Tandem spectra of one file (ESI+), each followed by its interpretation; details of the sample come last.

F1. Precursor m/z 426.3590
57.0704 (Intensität 5)[C4H9+] 60.0813 (Intensität 14)[C3H10N+] 71.0859 (Intensität 4)[C5H11+] 85.0286 (Intensität 100)[C4H5O2+] 86.0319 (Intensität 3) 89.0598 (Intensität 5) 426.3580 (Intensität 34)[precursor]
Call: Ion formula C25H48NO4+; adduct and structure open. Class: Fatty Acyls. Observed at 4.4 min.

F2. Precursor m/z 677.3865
81.0703 (Intensität 7)[C6H9+] 89.0598 (Intensität 7)[C4H9O2+] 93.0700 (Intensität 4) 95.0855 (Intensität 6)[C7H11+] 97.1013 (Intensität 4) 107.0854 (Intensität 3) 109.1012 (Intensität 5)[C8H13+] 126.0219 (Intensität 16) 133.0858 (Intensität 3) 133.1011 (Intensität 3) 135.1167 (Intensität 3) 147.1167 (Intensität 3) 162.1127 (Intensität 13) 163.1119 (Intensität 4) 165.0912 (Intensität 23)[C10H13O2+] 166.0943 (Intensität 3) 483.3446 (Intensität 13) 484.3496 (Intensität 4) 501.3550 (Intensität 100)[C29H50NaO5+] 502.3584 (Intensität 32)
Call: Ion C35H58NaO11+, likely [M+Na]+ of C35H58O11; structure open. Another ion of the same compound would help confirm this. Observed at 3.8 min.

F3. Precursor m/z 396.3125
55.0547 (Intensität 3) 60.0813 (Intensität 15)[C3H10N+] 67.0546 (Intensität 3) 69.0702 (Intensität 8)[C5H9+] 81.0701 (Intensität 7)[C6H9+] 83.0857 (Intensität 5)[C6H11+] 85.0285 (Intensität 100)[C4H5O2+] 86.0318 (Intensität 4) 93.0699 (Intensität 3) 95.0855 (Intensität 7)[C7H11+] 97.1012 (Intensität 4) 109.1012 (Intensität 4)[C8H13+] 121.1012 (Intensität 3) 144.1020 (Intensität 4) 177.0911 (Intensität 10)[C11H13O2+] 396.3112 (Intensität 50)[precursor]
Call: Ion formula C23H42NO4+; adduct and structure open. Class: Fatty Acyls. Observed at 3.8 min.

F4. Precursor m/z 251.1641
57.0704 (Intensität 58)[C4H9+] 67.0546 (Intensität 4) 79.0545 (Intensität 3) 81.0701 (Intensität 8) 93.0701 (Intensität 3) 95.0855 (Intensität 4) 104.1069 (Intensität 3) 107.0855 (Intensität 3) 109.1012 (Intensität 3) 123.1168 (Intensität 3) 139.0389 (Intensität 14)[C7H7O3+] 195.1016 (Intensität 83)[C11H15O3+] 196.1049 (Intensität 11) 251.1641 (Intensität 100)[precursor]
Call: C15H22O3, [M+H]+: 3,5-Di-Tert-Butyl-4-Hydroxybenzoic Acid or an isomer (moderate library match). CC(C)(C)c1cc(C(=O)O)cc(C(C)(C)C)c1O. Compound class: Benzenoids / Benzene and substituted derivatives. Observed at 3.7 min.

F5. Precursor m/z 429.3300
69.0702 (Intensität 6)[C5H9+] 81.0701 (Intensität 8)[C6H9+] 83.0605 (Intensität 13)[C4H7N2+] 83.0856 (Intensität 6)[C6H11+] 84.0445 (Intensität 22)[C4H6NO+] 93.0700 (Intensität 5)[C7H9+] 95.0856 (Intensität 9)[C7H11+] 97.1012 (Intensität 5)[C7H13+] 101.0710 (Intensität 10)[C4H9N2O+] 102.0550 (Intensität 5)[C4H8NO2+] 106.0499 (Intensität 6)[C3H8NO3+] 109.1013 (Intensität 6)[C8H13+] 129.0658 (Intensität 51)[C5H9N2O2+] 130.0499 (Intensität 100)[C5H8NO3+] 145.0607 (Intensität 9)[C5H9N2O3+] 147.0764 (Intensität 40)[C5H11N2O3+] 151.0755 (Intensität 10)[C9H11O2+] 163.0715 (Intensität 5)[C5H11N2O4+] 165.0911 (Intensität 59)[C10H13O2+] 166.0944 (Intensität 6) 265.2523 (Intensität 6)[C18H33O+] 411.3221 (Intensität 9)[C23H43N2O4+]
Call: Ion C23H45N2O5+, likely [M+H]+ of C23H44N2O5; structure open. Class: Carboxylic acids and derivatives. Observed at 3.8 min.

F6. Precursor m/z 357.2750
57.0704 (Intensität 5) 71.0858 (Intensität 5) 81.0701 (Intensität 5)[C6H9+] 83.0605 (Intensität 14)[C4H7N2+] 84.0445 (Intensität 23)[C4H6NO+] 95.0856 (Intensität 7)[C7H11+] 101.0710 (Intensität 9)[C4H9N2O+] 109.1012 (Intensität 4)[C8H13+] 129.0659 (Intensität 42)[C5H9N2O2+] 130.0499 (Intensität 100)[C5H8NO3+] 131.0534 (Intensität 5) 147.0764 (Intensität 34)[C5H11N2O3+] 211.2058 (Intensität 4)[C14H27O+] 228.2323 (Intensität 9)[C14H30NO+]
Call: Putatively Gln-C14:0 (C19H36N2O4, [M+H]+): C(CCCCCCC)CCCCCC(=O)NC(CCC(N)=O)C(=O)O Chain, branch and double-bond positions are not determined. Observed at 3.9 min.

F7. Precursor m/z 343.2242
67.0546 (Intensität 43)[C5H7+] 79.0544 (Intensität 44)[C6H7+] 81.0701 (Intensität 62)[C6H9+] 89.0598 (Intensität 100) 91.0543 (Intensität 45)[C7H7+] 93.0699 (Intensität 56)[C7H9+] 95.0855 (Intensität 47)[C7H11+] 105.0336 (Intensität 35)[C7H5O+] 105.0699 (Intensität 38)[C8H9+] 107.0856 (Intensität 36)[C8H11+] 109.1012 (Intensität 39)[C8H13+] 117.0699 (Intensität 36)[C9H9+] 119.0856 (Intensität 41)[C9H11+] 121.1012 (Intensität 36)[C9H13+] 131.0855 (Intensität 43)[C10H11+] 133.0856 (Intensität 68) 133.1009 (Intensität 34)[C10H13+] 163.0754 (Intensität 52)[C10H11O2+] 279.2318 (Intensität 33)[C18H31O2+] 325.2142 (Intensität 32)[C20H30NaO2+] 327.2009 (Intensität 33) 343.2262 (Intensität 36)[precursor]
Call: Ion formula probably C20H32NaO3+. Observed at 4.0 min.

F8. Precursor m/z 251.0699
57.0703 (Intensität 9) 67.0547 (Intensität 9) 79.0546 (Intensität 7) 81.0701 (Intensität 19) 93.0699 (Intensität 11) 95.0855 (Intensität 14) 104.1070 (Intensität 12) 109.1012 (Intensität 10) 121.1015 (Intensität 8) 133.0649 (Intensität 59) 165.0700 (Intensität 7)[C13H9+] 167.0856 (Intensität 97)[C13H11+] 168.0888 (Intensität 15) 177.0696 (Intensität 9)[C14H9+] 178.0775 (Intensität 14)[C14H10+•] 179.0851 (Intensität 13)[C14H11+] 195.0804 (Intensität 71)[C14H11O+] 196.0840 (Intensität 12) 223.0756 (Intensität 100)[C15H11O2+] 224.0785 (Intensität 18) 233.0600 (Intensität 19)[C16H9O2+] 251.0700 (Intensität 21)[precursor]
Call: Ion C16H11O3+, likely [M+H]+ of C16H10O3; structure open. Observed at 4.1 min.
Structure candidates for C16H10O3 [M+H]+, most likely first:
  2-oxo-3-phenylchromene-4-carbaldehyde, O=Cc1c(-c2ccccc2)c(=O)oc2ccccc12 0.08
  2,3-Diphenylmaleic anhydride, O=C1OC(=O)C(c2ccccc2)=C1c1ccccc1 0.07
  O=Cc1ccccc1-c1cc2ccccc2oc1=O (in silico) 0.07
  none of these 0.78

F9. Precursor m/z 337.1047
55.0548 (Intensität 9)[C4H7+] 57.0340 (Intensität 7)[C3H5O+] 67.0546 (Intensität 16)[C5H7+] 69.0702 (Intensität 12)[C5H9+] 79.0544 (Intensität 9)[C6H7+] 81.0701 (Intensität 29)[C6H9+] 83.0857 (Intensität 9)[C6H11+] 91.0542 (Intensität 7)[C7H7+] 93.0699 (Intensität 11)[C7H9+] 95.0855 (Intensität 20)[C7H11+] 97.1012 (Intensität 6)[C7H13+] 105.0700 (Intensität 6)[C8H9+] 107.0855 (Intensität 8)[C8H11+] 109.0649 (Intensität 12)[C7H9O+] 109.1013 (Intensität 11)[C8H13+] 119.0856 (Intensität 10)[C9H11+] 121.1013 (Intensität 7)[C9H13+] 133.1013 (Intensität 7)[C10H13+] 225.0526 (Intensität 11)[C12H10NaO3+] 301.2165 (Intensität 6) 319.2274 (Intensität 5) 337.1044 (Intensität 100)[precursor]
Call: Ion C18H18NaO5+, likely [M+Na]+ of C18H18O5; structure open. Observed at 4.0 min.

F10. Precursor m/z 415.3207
69.0702 (Intensität 21)[C5H9+] 81.0700 (Intensität 33)[C6H9+] 89.0598 (Intensität 54) 93.0699 (Intensität 25)[C7H9+] 95.0855 (Intensität 37)[C7H11+] 97.1012 (Intensität 32)[C7H13+] 105.0699 (Intensität 20)[C8H9+] 107.0855 (Intensität 31)[C8H11+] 109.1012 (Intensität 24)[C8H13+] 119.0856 (Intensität 32)[C9H11+] 121.1012 (Intensität 27)[C9H13+] 131.0855 (Intensität 22)[C10H11+] 133.0860 (Intensität 33) 133.1011 (Intensität 23)[C10H13+] 145.1013 (Intensität 24)[C11H13+] 147.1169 (Intensität 21)[C11H15+] 159.1167 (Intensität 19)[C12H15+] 213.1639 (Intensität 33)[C16H21+] 254.2022 (Intensität 24)[C19H26+•] 255.2103 (Intensität 63)[C19H27+] 397.3100 (Intensität 100)[C27H41O2+] 398.3138 (Intensität 29)
Call: Ion C27H43O3+, likely [M+H-2H2O]+ of C27H46O5; structure open. Class: Steroids and steroid derivatives. Observed at 3.9 min.
Structure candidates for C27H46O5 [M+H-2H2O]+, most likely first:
  CC(CCCC(C)C1C(O)CC2C3C(O)CC4CC(O)CCC4(C)C3CCC21C)C(=O)O 0.22
  trihydroxycholestanoic acid, CC(CCCC(C)C1CCC2C3C(O)CC4CC(O)CCC4(C)C3CC(O)C12C)C(=O)O 0.11
  CC(CCCC(C)C1CC(O)C2C3C(O)CC4CC(O)CCC4(C)C3CCC12C)C(=O)O 0.05
  1beta,3alpha,7alpha-trihydroxy-5beta-cholestan-26-oic acid, CC(CCCC(C)C1CCC2C3C(O)CC4CC(O)CC(O)C4(C)C3CCC12C)C(=O)O 0.03
  none of these 0.59

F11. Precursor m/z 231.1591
55.0547 (Intensität 15)[C4H7+] 67.0546 (Intensität 7)[C5H7+] 69.0702 (Intensität 5)[C5H9+] 79.0544 (Intensität 7)[C6H7+] 81.0701 (Intensität 5)[C6H9+] 83.0857 (Intensität 29)[C6H11+] 93.0699 (Intensität 9)[C7H9+] 97.1012 (Intensität 73)[C7H13+] 98.1045 (Intensität 5) 107.0855 (Intensität 33)[C8H11+] 111.0804 (Intensität 12)[C7H11O+] 125.0961 (Intensität 100)[C8H13O+] 126.0994 (Intensität 10) 135.0804 (Intensität 28)[C9H11O+] 139.0752 (Intensität 8) 153.0910 (Intensität 26)[C9H13O2+] 157.0860 (Intensität 7)[C8H13O3+] 157.1223 (Intensität 8)[C9H17O2+] 171.1379 (Intensität 6)[C10H19O2+] 203.1277 (Intensität 54)[C10H19O4+] 204.1312 (Intensität 6) 217.1436 (Intensität 31)[C11H21O4+]
Call: Ion C12H23O4+, likely [M+H]+ of C12H22O4; structure open. Class: Fatty Acyls. Observed at 3.8 min.

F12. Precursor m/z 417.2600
57.0340 (Intensität 10)[C3H5O+] 67.0547 (Intensität 11)[C5H7+] 69.0702 (Intensität 8)[C5H9+] 73.0288 (Intensität 8)[C3H5O2+] 79.0544 (Intensität 8)[C6H7+] 81.0701 (Intensität 17)[C6H9+] 89.0598 (Intensität 14) 91.0542 (Intensität 12)[C7H7+] 93.0699 (Intensität 15)[C7H9+] 95.0856 (Intensität 16)[C7H11+] 105.0700 (Intensität 8)[C8H9+] 107.0855 (Intensität 10)[C8H11+] 109.1013 (Intensität 9)[C8H13+] 117.0698 (Intensität 10)[C9H9+] 119.0854 (Intensität 10)[C9H11+] 121.1012 (Intensität 8)[C9H13+] 125.0960 (Intensität 8)[C8H13O+] 131.0857 (Intensität 10)[C10H11+] 133.0648 (Intensität 9)[C9H9O+] 133.0860 (Intensität 8) 149.0596 (Intensität 8)[C9H9O2+] 417.2625 (Intensität 100)[precursor]
Call: Ion formula C23H38NaO5+; adduct and structure open. Another ion of the same compound would help confirm this. Observed at 4.0 min.

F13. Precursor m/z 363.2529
55.0548 (Intensität 8)[C4H7+] 67.0546 (Intensität 9)[C5H7+] 69.0702 (Intensität 8)[C5H9+] 81.0701 (Intensität 13)[C6H9+] 83.0858 (Intensität 7)[C6H11+] 91.0543 (Intensität 8)[C7H7+] 93.0700 (Intensität 13)[C7H9+] 95.0856 (Intensität 12)[C7H11+] 97.1013 (Intensität 13)[C7H13+] 105.0699 (Intensität 7)[C8H9+] 107.0857 (Intensität 11)[C8H11+] 109.1012 (Intensität 10)[C8H13+] 119.0857 (Intensität 10)[C9H11+] 121.1011 (Intensität 8)[C9H13+] 125.0961 (Intensität 27)[C8H13O+] 133.1011 (Intensität 10)[C10H13+] 135.0804 (Intensität 7)[C9H11O+] 135.1170 (Intensität 6)[C10H15+] 151.1117 (Intensität 7)[C10H15O+] 203.1276 (Intensität 39) 217.1432 (Intensität 8) 363.2514 (Intensität 100)[precursor]
Call: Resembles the [M+H-H2O]+ spectrum of FA 18:3;O2 (m/z 293.2111); the precursor differs by +C4H6O. That gives C22H35O4+. Treat the relationship as a lead only. Observed at 4.1 min.

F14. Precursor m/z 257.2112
55.0547 (Intensität 7)[C4H7+] 57.0340 (Intensität 20)[C3H5O+] 57.0704 (Intensität 49)[C4H9+] 67.0546 (Intensität 10)[C5H7+] 69.0702 (Intensität 11)[C5H9+] 71.0858 (Intensität 29)[C5H11+] 81.0701 (Intensität 16)[C6H9+] 83.0857 (Intensität 17)[C6H11+] 85.1013 (Intensität 22)[C6H13+] 89.0598 (Intensität 17) 95.0855 (Intensität 39)[C7H11+] 96.0887 (Intensität 4) 97.1011 (Intensität 9)[C7H13+] 103.0752 (Intensität 4)[C5H11O2+] 107.0855 (Intensität 4)[C8H11+] 109.1012 (Intensität 26)[C8H13+] 123.1167 (Intensität 7)[C9H15+] 133.0860 (Intensität 7) 183.1742 (Intensität 14)[C12H23O+] 201.1850 (Intensität 11)[C12H25O2+] 239.1482 (Intensität 6) 257.2108 (Intensität 100)[precursor]
Call: [M+H-H2O]+ of MG 12:0, C15H30O4; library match, given at the level the spectrum supports. (monoacylglycerol). Observed at 4.1 min.

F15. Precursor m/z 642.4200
67.0546 (Intensität 6)[C5H7+] 69.0702 (Intensität 8)[C5H9+] 81.0701 (Intensität 16)[C6H9+] 89.0600 (Intensität 12) 93.0701 (Intensität 7)[C7H9+] 95.0855 (Intensität 11)[C7H11+] 101.0599 (Intensität 12)[C5H9O2+] 107.0856 (Intensität 6)[C8H11+] 109.1011 (Intensität 8)[C8H13+] 121.1011 (Intensität 6)[C9H13+] 126.0219 (Intensität 28) 145.1014 (Intensität 6)[C11H13+] 151.0755 (Intensität 100)[C9H11O2+] 152.0789 (Intensität 6) 165.0909 (Intensität 10)[C10H13O2+] 175.0756 (Intensität 18)[C11H11O2+] 191.1064 (Intensität 10)[C12H15O2+] 217.0871 (Intensität 8)[C13H13O3+] 247.0964 (Intensität 6)[C14H15O4+] 291.0864 (Intensität 8)[C15H15O6+] 333.2043 (Intensität 6)[C20H29O4+] 431.3516 (Intensität 8)[C28H47O3+]
Call: Ion C34H60NO10+, likely [M+NH4]+ of C34H56O10; structure open. Observed at 4.0 min.

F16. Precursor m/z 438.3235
60.0813 (Intensität 19)[C3H10N+] 67.0546 (Intensität 19)[C5H7+] 69.0703 (Intensität 14)[C5H9+] 71.0495 (Intensität 16)[C4H7O+] 79.0545 (Intensität 8)[C6H7+] 81.0701 (Intensität 27)[C6H9+] 85.0286 (Intensität 24)[C4H5O2+] 91.0543 (Intensität 13)[C7H7+] 93.0699 (Intensität 15)[C7H9+] 95.0856 (Intensität 33)[C7H11+] 105.0700 (Intensität 10)[C8H9+] 107.0856 (Intensität 11)[C8H11+] 109.1012 (Intensität 19)[C8H13+] 119.0855 (Intensität 17)[C9H11+] 121.1012 (Intensität 16)[C9H13+] 123.1167 (Intensität 8)[C9H15+] 133.1012 (Intensität 17)[C10H13+] 135.1168 (Intensität 13)[C10H15+] 147.1168 (Intensität 11)[C11H15+] 161.1328 (Intensität 9)[C12H17+] 217.1951 (Intensität 10)[C16H25+] 438.3220 (Intensität 100)[precursor]
Call: Level 3: CAR 18:3;O | C25H43NO5 | [M+H]+. Observed at 3.7 min.

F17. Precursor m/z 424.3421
55.0548 (Intensität 3) 60.0812 (Intensität 16)[C3H10N+] 69.0702 (Intensität 9)[C5H9+] 81.0701 (Intensität 4)[C6H9+] 83.0857 (Intensität 6)[C6H11+] 85.0285 (Intensität 100)[C4H5O2+] 86.0318 (Intensität 4) 95.0855 (Intensität 4)[C7H11+] 97.1012 (Intensität 4)[C7H13+] 144.1019 (Intensität 4) 424.3423 (Intensität 42)[precursor]
Call: Ion formula C25H46NO4+; adduct and structure open. Class: Fatty Acyls. Observed at 4.2 min.

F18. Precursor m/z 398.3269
60.0812 (Intensität 13)[C3H10N+] 85.0285 (Intensität 100)[C4H5O2+] 86.0318 (Intensität 4) 144.1019 (Intensität 3) 398.3267 (Intensität 41)[precursor]
Call: Lipid: CAR 16:1 (C23H43NO4, [M+H]+). Observed at 4.0 min.

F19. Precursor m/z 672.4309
69.0702 (Intensität 5)[C5H9+] 81.0701 (Intensität 17)[C6H9+] 83.0857 (Intensität 4) 95.0855 (Intensität 12)[C7H11+] 109.1012 (Intensität 9)[C8H13+] 123.1168 (Intensität 7)[C9H15+] 149.0962 (Intensität 8)[C10H13O+] 163.1118 (Intensität 9)[C11H15O+] 165.0911 (Intensität 100)[C10H13O2+] 166.0944 (Intensität 9) 177.0910 (Intensität 8)[C11H13O2+] 189.1272 (Intensität 3) 191.1066 (Intensität 5)[C12H15O2+] 205.1223 (Intensität 12)[C13H17O2+] 425.3416 (Intensität 6) 443.3520 (Intensität 27)[C29H47O3+] 444.3554 (Intensität 9)
Call: Ion C35H62NO11+, likely [M+NH4]+ of C35H58O11; structure open. Class: Prenol lipids. Observed at 3.8 min.

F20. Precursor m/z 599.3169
55.0548 (Intensität 6)[C4H7+] 57.0340 (Intensität 5)[C3H5O+] 57.0704 (Intensität 6)[C4H9+] 67.0546 (Intensität 8)[C5H7+] 69.0702 (Intensität 13)[C5H9+] 71.0858 (Intensität 4) 81.0701 (Intensität 14)[C6H9+] 83.0857 (Intensität 12)[C6H11+] 89.0598 (Intensität 6)[C4H9O2+] 93.0700 (Intensität 5)[C7H9+] 95.0856 (Intensität 15)[C7H11+] 97.1012 (Intensität 8)[C7H13+] 98.9842 (Intensität 15)[H4O4P+] 107.0856 (Intensität 4)[C8H11+] 109.1012 (Intensität 8)[C8H13+] 121.1012 (Intensität 9)[C9H13+] 126.0222 (Intensität 4) 135.1169 (Intensität 7)[C10H15+] 155.0104 (Intensität 34)[C3H8O5P+] 265.2521 (Intensität 7)[C18H33O+] 339.2896 (Intensität 100)[C21H39O3+] 340.2929 (Intensität 23)
Call: [M+H]+ of LPI 18:1, C27H51O12P. Observed at 4.1 min.

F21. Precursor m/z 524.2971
57.0704 (Intensität 6) 60.0449 (Intensität 11) 67.0546 (Intensität 7) 69.0702 (Intensität 12) 81.0701 (Intensität 12)[C6H9+] 83.0857 (Intensität 13) 88.0394 (Intensität 80)[C3H6NO2+] 95.0855 (Intensität 15) 97.1012 (Intensität 10) 98.9842 (Intensität 13)[H4O4P+] 104.1070 (Intensität 7) 106.0499 (Intensität 44)[C3H8NO3+] 109.1012 (Intensität 9)[C8H13+] 121.1012 (Intensität 8)[C9H13+] 135.1168 (Intensität 7) 155.0104 (Intensität 41)[C3H8O5P+] 173.0211 (Intensität 9)[C3H10O6P+] 184.0733 (Intensität 8) 265.2523 (Intensität 15)[C18H33O+] 339.2896 (Intensität 100)[C21H39O3+] 340.2929 (Intensität 23) 352.2849 (Intensität 10)[C21H38NO3+]
Call: Level 3: C24H46NO9P | [M+H]+ | LPS 18:1 or isomer. Belongs to lysophosphatidylserine. Observed at 4.1 min.

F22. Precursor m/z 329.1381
55.0184 (Intensität 6)[C3H3O+] 55.0547 (Intensität 4)[C4H7+] 67.0546 (Intensität 4) 81.0701 (Intensität 6)[C6H9+] 89.0598 (Intensität 4) 91.0542 (Intensität 4) 93.0700 (Intensität 4) 95.0856 (Intensität 5)[C7H11+] 105.0335 (Intensität 11)[C7H5O+] 109.1012 (Intensität 4)[C8H13+] 119.0492 (Intensität 35)[C8H7O+] 125.0961 (Intensität 18)[C8H13O+] 133.1013 (Intensität 4) 137.0962 (Intensität 4) 149.0598 (Intensität 77)[C9H9O2+] 150.0632 (Intensität 7) 151.1118 (Intensität 3) 155.1066 (Intensität 4) 163.0754 (Intensität 100)[C10H11O2+] 164.0789 (Intensität 11) 275.2003 (Intensität 4) 293.2111 (Intensität 5)
Call: Ion C19H21O5+, likely [M+H]+ of C19H20O5; structure open. Class: Benzene and substituted derivatives. Observed at 4.1 min.

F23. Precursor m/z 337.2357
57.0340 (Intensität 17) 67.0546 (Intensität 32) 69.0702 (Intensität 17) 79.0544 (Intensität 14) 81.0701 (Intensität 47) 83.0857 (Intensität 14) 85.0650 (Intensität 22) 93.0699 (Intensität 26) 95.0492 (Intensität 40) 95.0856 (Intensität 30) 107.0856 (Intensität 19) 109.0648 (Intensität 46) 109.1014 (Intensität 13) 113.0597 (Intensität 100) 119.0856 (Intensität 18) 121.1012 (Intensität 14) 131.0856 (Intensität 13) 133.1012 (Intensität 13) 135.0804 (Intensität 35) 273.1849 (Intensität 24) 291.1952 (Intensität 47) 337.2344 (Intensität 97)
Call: No annotation. Observed at 4.1 min.

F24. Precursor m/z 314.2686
57.0704 (Intensität 7)[C4H9+] 71.0859 (Intensität 5)[C5H11+] 81.0701 (Intensität 3) 85.1013 (Intensität 4) 86.0966 (Intensität 100)[C5H12N+] 87.0999 (Intensität 5) 95.0856 (Intensität 6)[C7H11+] 105.0335 (Intensität 12)[C7H5O+] 109.1013 (Intensität 5)[C8H13+] 132.1020 (Intensität 74)[C6H14NO2+] 133.1057 (Intensität 5) 149.0599 (Intensität 82)
Call: Ion C18H36NO3+, likely [M+H]+ of C18H35NO3; structure open. Class: Carboxylic acids and derivatives. Observed at 4.5 min.
Structure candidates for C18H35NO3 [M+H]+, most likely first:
  2-(dodecanoylamino)-4-methylpentanoic acid, CCCCCCCCCCCC(=O)NC(CC(C)C)C(=O)O 0.13
  none of these 0.87

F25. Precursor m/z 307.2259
67.0546 (Intensität 59)[C5H7+] 69.0702 (Intensität 33)[C5H9+] 71.0858 (Intensität 29)[C5H11+] 79.0544 (Intensität 29)[C6H7+] 81.0701 (Intensität 100)[C6H9+] 89.0598 (Intensität 69) 93.0699 (Intensität 50)[C7H9+] 95.0855 (Intensität 95)[C7H11+] 105.0698 (Intensität 48)[C8H9+] 107.0855 (Intensität 55)[C8H11+] 109.1012 (Intensität 54)[C8H13+] 119.0856 (Intensität 47)[C9H11+] 121.1012 (Intensität 43)[C9H13+] 133.1011 (Intensität 45)[C10H13+] 145.1013 (Intensität 28)[C11H13+] 147.1169 (Intensität 37)[C11H15+] 149.0961 (Intensität 28)[C10H13O+] 151.0969 (Intensität 68) 159.1169 (Intensität 36)[C12H15+] 219.1747 (Intensität 34)[C15H23O+] 275.2002 (Intensität 86)[C18H27O2+] 307.2259 (Intensität 89)[precursor]
Call: Ion formula C19H31O3+; adduct and structure open. Observed at 4.1 min.
Structure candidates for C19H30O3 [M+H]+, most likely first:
  CCC=CCC1C(=O)C=CC1CCCCCCCC(=O)OC 0.10
  none of these 0.90

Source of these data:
Sample origin: Homo sapiens
Acquired on: Q Exactive
Study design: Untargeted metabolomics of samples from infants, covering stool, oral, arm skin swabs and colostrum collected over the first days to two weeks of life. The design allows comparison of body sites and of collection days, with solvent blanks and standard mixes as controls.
Material: feces
Time: day 8
Method: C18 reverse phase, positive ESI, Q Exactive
Extract: ethanol-water (9:1)
Tags: SEED, untargeted metabolomics, fecal
